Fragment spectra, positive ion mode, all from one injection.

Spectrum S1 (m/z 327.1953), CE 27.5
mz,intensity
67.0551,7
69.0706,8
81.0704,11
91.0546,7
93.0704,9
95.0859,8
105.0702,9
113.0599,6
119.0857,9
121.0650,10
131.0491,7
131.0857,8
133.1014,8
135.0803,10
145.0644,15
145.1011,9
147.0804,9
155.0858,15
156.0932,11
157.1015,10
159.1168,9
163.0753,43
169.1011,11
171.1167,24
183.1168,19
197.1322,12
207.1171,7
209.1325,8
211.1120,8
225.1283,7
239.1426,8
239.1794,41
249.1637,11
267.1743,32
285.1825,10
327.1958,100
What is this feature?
Ion formula C21H27O3+; adduct and structure open.

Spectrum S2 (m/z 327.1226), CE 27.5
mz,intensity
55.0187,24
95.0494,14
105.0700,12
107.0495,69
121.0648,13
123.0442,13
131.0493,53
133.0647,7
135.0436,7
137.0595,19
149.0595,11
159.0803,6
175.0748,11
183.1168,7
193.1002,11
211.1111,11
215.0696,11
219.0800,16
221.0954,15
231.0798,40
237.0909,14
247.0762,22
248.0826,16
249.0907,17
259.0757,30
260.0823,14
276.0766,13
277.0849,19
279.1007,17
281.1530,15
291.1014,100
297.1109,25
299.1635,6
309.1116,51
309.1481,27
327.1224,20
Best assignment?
Ion formula C19H19O5+; adduct and structure open.

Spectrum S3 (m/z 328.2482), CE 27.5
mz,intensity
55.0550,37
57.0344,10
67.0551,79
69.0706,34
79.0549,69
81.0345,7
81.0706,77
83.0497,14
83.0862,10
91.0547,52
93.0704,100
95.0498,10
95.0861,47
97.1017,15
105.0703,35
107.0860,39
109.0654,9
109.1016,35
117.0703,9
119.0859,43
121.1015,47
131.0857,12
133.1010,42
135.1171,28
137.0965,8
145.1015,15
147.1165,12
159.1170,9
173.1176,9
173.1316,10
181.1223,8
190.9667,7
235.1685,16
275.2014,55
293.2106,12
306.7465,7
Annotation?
Likely formula C18H30O4 ([M+NH4]+, ion C18H34NO4+).

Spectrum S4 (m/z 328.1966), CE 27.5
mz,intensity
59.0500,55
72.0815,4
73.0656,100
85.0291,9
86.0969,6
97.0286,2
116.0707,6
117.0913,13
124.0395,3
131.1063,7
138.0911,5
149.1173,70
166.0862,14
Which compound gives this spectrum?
Likely formula C13H26O8 ([M+NH4]+, ion C13H30NO8+).

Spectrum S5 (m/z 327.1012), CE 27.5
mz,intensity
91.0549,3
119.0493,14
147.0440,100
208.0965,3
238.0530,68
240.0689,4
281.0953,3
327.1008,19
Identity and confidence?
Tentative composition C14H19N2O5S+.

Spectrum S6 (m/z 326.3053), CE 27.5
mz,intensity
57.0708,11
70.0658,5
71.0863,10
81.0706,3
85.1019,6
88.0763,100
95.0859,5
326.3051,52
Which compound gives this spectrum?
Ion formula C20H40NO2+; adduct and structure open.

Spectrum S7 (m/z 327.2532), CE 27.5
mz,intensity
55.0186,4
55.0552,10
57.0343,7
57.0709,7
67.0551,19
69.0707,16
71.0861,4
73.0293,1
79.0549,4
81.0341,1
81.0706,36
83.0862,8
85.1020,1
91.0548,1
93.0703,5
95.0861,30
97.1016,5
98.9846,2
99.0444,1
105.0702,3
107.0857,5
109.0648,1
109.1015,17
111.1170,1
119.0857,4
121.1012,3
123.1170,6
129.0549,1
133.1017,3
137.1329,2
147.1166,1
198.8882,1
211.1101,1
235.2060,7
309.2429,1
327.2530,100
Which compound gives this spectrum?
Ion formula C19H35O4+; adduct and structure open.

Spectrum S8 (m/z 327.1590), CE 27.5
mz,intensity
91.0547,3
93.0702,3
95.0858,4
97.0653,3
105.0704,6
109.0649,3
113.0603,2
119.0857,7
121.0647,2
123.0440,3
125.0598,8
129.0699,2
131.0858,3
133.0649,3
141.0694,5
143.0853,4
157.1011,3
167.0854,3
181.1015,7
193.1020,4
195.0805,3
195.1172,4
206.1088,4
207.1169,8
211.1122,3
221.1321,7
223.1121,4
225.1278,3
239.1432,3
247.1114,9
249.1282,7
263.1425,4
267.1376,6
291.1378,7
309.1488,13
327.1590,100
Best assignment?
Ion formula C20H23O4+; adduct and structure open.

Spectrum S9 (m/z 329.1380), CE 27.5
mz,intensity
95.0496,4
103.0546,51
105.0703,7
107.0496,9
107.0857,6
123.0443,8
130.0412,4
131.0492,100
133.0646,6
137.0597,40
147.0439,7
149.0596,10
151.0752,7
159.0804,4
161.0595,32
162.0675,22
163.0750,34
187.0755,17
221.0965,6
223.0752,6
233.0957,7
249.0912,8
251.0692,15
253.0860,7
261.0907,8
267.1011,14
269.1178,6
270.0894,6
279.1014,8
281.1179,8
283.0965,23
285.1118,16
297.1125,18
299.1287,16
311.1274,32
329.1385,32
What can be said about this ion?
Ion formula C19H21O5+; adduct and structure open.

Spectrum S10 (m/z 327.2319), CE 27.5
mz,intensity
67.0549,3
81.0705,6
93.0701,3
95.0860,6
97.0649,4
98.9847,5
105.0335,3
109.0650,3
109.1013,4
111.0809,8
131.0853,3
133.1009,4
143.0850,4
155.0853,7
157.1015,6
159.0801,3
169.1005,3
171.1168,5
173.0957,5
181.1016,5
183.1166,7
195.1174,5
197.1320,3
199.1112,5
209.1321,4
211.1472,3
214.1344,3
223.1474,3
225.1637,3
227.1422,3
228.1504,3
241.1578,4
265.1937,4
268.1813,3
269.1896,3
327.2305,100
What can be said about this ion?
Ion formula C22H31O2+; adduct and structure open.
Chance of each structure: Medrysone, CC(=O)C1CCC2C3CC(C)C4=CC(=O)CCC4(C)C3C(O)CC12C as [M+H-H2O]+, p=0.30 | 2-Hydroxydesogestrel, C#CC1(O)CCC2C3CCC4=CCC(O)CC4C3C(=C)CC21CC as [M+H]+, p=0.09 | CC(CO)C1CC=C2C3=C(CCC21C)C1(C)CCC(=O)C=C1CC3 as [M+H]+, p=0.07 | C=C(C)C1CCC2C3C=CC4=CC(=O)CCC4(C)C3CC(O)C12C as [M+H]+, p=0.06 | CC(=O)C1(C)CCC2C3C=CC4=CC(=O)CCC4(C)C3CCC21C as [M+H]+ (in silico), p=0.03 | other, p=0.45

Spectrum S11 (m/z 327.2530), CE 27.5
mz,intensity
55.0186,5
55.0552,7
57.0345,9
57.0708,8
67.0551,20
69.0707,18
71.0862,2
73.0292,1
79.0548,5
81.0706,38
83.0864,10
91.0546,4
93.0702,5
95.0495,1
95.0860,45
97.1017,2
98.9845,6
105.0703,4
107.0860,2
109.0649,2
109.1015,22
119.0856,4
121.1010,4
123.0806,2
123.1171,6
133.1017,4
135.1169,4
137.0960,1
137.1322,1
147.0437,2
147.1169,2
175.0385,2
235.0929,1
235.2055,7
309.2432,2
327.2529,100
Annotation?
Ion formula C19H35O4+; adduct and structure open.

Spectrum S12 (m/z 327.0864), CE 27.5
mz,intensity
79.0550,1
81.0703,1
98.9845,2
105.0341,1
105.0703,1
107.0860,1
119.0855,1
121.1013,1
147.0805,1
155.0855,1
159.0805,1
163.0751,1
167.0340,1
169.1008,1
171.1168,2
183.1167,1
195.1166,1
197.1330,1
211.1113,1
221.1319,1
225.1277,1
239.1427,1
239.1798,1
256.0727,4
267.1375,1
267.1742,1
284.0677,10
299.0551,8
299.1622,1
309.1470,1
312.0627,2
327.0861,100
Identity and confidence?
Tentative composition C18H15O6+.

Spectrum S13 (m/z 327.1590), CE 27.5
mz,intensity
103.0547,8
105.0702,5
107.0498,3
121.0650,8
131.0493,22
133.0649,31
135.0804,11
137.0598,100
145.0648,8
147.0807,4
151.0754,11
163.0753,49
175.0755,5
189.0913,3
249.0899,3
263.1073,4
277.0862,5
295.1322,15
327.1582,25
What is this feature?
Ion formula C20H23O4+; adduct and structure open.
Chance of each structure: Secoisolariciresinol, COc1cc(CC(CO)C(CO)Cc2ccc(O)c(OC)c2)ccc1O as [M+H-2H2O]+, p=0.30 | COc1ccc2c(c1)CC(C1COc3ccc(OC)cc3C1)CO2 as [M+H]+, p=0.03 | other, p=0.67

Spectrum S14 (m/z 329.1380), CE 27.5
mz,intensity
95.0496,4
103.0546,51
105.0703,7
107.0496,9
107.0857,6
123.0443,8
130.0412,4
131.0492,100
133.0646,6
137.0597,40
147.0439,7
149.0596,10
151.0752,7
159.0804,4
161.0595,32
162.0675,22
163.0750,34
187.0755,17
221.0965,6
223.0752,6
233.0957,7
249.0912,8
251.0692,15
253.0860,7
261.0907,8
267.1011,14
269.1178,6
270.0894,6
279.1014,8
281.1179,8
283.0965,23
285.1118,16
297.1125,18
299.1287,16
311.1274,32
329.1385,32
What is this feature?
Ion formula C19H21O5+; adduct and structure open.

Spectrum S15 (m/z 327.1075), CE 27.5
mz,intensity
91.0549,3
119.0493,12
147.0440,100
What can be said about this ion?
Likely formula C15H18O8 ([M+H]+, ion C15H19O8+).

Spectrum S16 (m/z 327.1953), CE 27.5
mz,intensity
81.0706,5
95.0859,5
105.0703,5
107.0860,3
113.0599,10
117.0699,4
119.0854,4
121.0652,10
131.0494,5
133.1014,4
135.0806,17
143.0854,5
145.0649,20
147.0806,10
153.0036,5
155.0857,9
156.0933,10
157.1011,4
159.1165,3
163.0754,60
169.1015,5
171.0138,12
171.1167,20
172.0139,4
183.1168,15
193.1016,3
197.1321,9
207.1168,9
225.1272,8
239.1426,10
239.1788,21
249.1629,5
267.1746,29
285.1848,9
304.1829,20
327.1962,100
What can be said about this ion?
Ion formula C21H27O3+; adduct and structure open.

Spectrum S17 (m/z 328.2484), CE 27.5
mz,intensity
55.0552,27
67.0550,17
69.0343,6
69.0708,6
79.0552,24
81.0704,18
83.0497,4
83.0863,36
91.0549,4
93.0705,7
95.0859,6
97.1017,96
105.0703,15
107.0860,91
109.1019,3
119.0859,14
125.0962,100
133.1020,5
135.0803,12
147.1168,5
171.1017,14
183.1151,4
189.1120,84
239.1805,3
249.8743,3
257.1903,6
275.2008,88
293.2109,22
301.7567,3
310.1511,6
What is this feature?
Likely formula C18H30O4 ([M+NH4]+, ion C18H34NO4+).

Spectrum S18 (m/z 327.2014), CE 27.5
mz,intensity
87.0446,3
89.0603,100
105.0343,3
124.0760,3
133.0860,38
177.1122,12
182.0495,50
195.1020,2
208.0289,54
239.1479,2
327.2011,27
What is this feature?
Best structure, with high confidence: heptaethylene glycol, OCCOCCOCCOCCOCCOCCOCCO (C14H30O8, [M+H]+). Class: Organooxygen compounds.
Chance of each structure for C14H30O8 [M+H]+: heptaethylene glycol, OCCOCCOCCOCCOCCOCCOCCO, p=0.97 | other, p=0.03

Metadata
Source given for the study: Taxus wallichiana var. chinensis
Mass spectrometer: Q Exactive
Dataset: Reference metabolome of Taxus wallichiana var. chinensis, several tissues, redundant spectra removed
